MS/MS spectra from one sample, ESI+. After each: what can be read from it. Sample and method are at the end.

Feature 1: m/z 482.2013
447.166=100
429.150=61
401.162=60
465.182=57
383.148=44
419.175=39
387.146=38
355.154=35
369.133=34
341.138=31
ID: Likely formula C23H28O10 ([M+NH4]+, ion C23H32NO10+). Eluted at 306 s.
Fragment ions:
  355.154: C21H23O5+
  369.133: C21H21O6+
  387.146: C21H23O7+ (C2H9NO3 lost)
  401.162: C22H25O7+ (CH7NO3 lost)
  447.166: C23H27O9+ (H2O + NH3 lost)

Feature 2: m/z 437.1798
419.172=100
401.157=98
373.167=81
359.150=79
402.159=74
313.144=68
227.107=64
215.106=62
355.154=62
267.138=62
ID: Likely formula C22H28O9 ([M+H]+, ion C22H29O9+). Eluted at 340 s.
Fragment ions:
  227.107: C15H15O2+
  267.138: C18H19O2+
  313.144: C19H21O4+
  359.150: C20H23O6+ (C2H6O3 lost)
  373.167: C21H25O6+ (CH2O2 + H2O lost)
  419.172: C22H27O8+ (H2O lost)

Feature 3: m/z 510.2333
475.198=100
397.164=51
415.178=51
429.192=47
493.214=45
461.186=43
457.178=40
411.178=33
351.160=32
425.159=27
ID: Ion formula C25H36NO10+; adduct and structure open. Eluted at 395 s.
Fragment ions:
  351.160: C22H23O4+
  429.192: C24H29O7+ (CH7NO3 lost)
  475.198: C25H31O9+ (H2O + NH3 lost)

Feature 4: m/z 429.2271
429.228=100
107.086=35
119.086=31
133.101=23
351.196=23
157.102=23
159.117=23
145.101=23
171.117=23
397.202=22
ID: Ion formula C25H33O6+; adduct and structure open. Eluted at 580 s.
Fragment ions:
  107.086: C8H11+
  119.086: C9H11+
  133.101: C10H13+
  145.101: C11H13+
  157.102: C12H13+
  159.117: C12H15+
  171.117: C13H15+
  351.196: C23H27O3+ (C2H6O3 lost)
  397.202: C24H29O5+ (CH4O lost)
  429.228: precursor

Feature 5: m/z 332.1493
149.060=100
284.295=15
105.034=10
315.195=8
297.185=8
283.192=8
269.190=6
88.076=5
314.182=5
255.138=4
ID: Ion formula C18H22NO5+; adduct and structure open. Eluted at 597 s.
Fragment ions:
  88.076: C4H10NO+
  105.034: C7H5O+
  149.060: C9H9O2+
  255.138: C17H19O2+ (CH3NO3 lost)

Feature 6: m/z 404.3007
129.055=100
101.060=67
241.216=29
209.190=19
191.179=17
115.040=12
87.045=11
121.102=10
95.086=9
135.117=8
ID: Likely formula C21H38O6 ([M+NH4]+, ion C21H42NO6+). Likely class: Fatty Acyls. Eluted at 658 s.
Fragment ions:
  87.045: C4H7O2+
  95.086: C7H11+
  101.060: C5H9O2+
  115.040: C5H7O3+
  121.102: C9H13+
  129.055: C6H9O3+
  135.117: C10H15+
  191.179: C14H23+
  209.190: C14H25O+
  241.216: C15H29O2+

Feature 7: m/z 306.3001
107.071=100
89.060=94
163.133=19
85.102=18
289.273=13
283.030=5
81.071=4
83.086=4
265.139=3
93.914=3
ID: Likely formula C17H36O3 ([M+NH4]+, ion C17H40NO3+). Likely class: Organooxygen compounds. Eluted at 668 s.
Structure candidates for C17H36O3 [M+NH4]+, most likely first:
  0.16 2-(2-tridecoxyethoxy)ethanol, CCCCCCCCCCCCCOCCOCCO
  0.08 2-[2-(11-methyldodecoxy)ethoxy]ethanol, CC(C)CCCCCCCCCCOCCOCCO
  0.03 CCC(C)CCCCCCCCCOCCOCCO (in silico)
  0.73 something else
Fragment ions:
  85.102: C6H13+
  107.071: C4H11O3+
  163.133: C8H19O3+

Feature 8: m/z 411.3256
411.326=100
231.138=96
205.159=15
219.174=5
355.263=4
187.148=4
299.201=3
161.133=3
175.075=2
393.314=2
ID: Ion formula C28H43O2+; adduct and structure open. Eluted at 743 s.
Fragment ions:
  187.148: C14H19+
  205.159: C14H21O+
  219.174: C15H23O+
  231.138: C15H19O2+
  355.263: C24H35O2+ (C4H8 lost)
  411.326: precursor

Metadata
Source given for the study: environmental samples
Instrument: Q Exactive
Preparation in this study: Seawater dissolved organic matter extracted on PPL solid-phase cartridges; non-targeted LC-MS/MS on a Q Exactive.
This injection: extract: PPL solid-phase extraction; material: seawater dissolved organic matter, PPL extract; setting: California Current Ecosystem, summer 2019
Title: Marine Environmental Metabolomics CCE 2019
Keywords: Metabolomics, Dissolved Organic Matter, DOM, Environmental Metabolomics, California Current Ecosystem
